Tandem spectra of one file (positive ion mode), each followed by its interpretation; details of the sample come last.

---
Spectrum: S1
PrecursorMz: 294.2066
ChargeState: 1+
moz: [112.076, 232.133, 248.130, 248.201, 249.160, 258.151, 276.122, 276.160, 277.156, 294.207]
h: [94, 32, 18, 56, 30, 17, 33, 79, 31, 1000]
assignment: ["C6H10NO+ (C11H18O2 lost)", "C14H18NO2+ (C3H10O lost)", null, "C16H26NO+ (CH2O2 lost)", null, null, null, null, null, "C17H28NO3+ precursor"]
Assignment: Composition C17H28NO3+; not identified further. Elutes at 4.5 min.

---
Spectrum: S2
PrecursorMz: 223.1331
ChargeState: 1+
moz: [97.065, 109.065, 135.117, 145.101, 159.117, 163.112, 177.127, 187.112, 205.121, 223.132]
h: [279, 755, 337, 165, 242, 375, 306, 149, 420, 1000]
assignment: ["C6H9O+ (C7H10O2 lost)", "C7H9O+ (C6H10O2 lost)", "C10H15+ (C3H4O3 lost)", "C11H13+ (C2H6O3 lost)", "C12H15+ (CH2O2 + H2O lost)", "C11H15O+ (C2H4O2 lost)", "C12H17O+ (CH2O2 lost)", "C13H15O+ (2 H2O lost)", null, "C13H19O3+ precursor"]
Assignment: Composition C13H19O3+; not identified further. Elutes at 4.4 min.

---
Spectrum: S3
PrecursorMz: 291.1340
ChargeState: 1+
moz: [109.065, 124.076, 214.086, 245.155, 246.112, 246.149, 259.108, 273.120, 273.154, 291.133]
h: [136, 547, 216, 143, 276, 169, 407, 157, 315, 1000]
assignment: ["C7H9O+ (C8H10N2O3 lost)", "C7H10NO+ (C8H9NO3 lost)", "C13H12NO2+ (C2H7NO2 lost)", null, "C14H16NO3+ (CH3NO lost)", null, "C14H15N2O3+ (CH4O lost)", null, null, "C15H19N2O4+ precursor"]
Assignment: Composition C15H19N2O4+; not identified further. Elutes at 4.4 min.

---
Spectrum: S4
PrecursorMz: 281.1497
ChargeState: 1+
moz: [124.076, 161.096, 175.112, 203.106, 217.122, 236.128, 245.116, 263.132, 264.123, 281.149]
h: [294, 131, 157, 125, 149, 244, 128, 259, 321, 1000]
assignment: ["C7H10NO+ (C7H11NO3 lost)", "C11H13O+ (C3H8N2O3 lost)", "C12H15O+ (C2H6N2O3 lost)", "C13H15O2+ (CH6N2O2 lost)", null, "C13H18NO3+ (CH3NO lost)", null, null, "C14H18NO4+ (NH3 lost)", "C14H21N2O4+ precursor"]
Assignment: Composition C14H21N2O4+; not identified further. This ion alone may not settle the call. Elutes at 4.5 min.

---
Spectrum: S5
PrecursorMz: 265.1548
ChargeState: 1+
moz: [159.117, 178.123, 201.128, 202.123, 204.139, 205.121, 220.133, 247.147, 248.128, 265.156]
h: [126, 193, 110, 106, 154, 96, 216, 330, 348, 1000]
assignment: ["C12H15+ (C2H6N2O3 lost)", "C11H16NO+ (C3H5NO2 lost)", null, "C13H16NO+ (CH5NO2 lost)", "C13H18NO+ (CH3NO2 lost)", null, "C13H18NO2+ (CH3NO lost)", null, "C14H18NO3+ (NH3 lost)", "C14H21N2O3+ precursor"]
Assignment: Composition C14H21N2O3+; not identified further. Elutes at 4.4 min.

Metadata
Source given for the study: environmental samples
Instrument: Q Exactive
Material: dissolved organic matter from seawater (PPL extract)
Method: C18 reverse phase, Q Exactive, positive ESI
Extract: solid phase extraction (PPL), methanol
Project: Lab ETNP 2017 and 2018
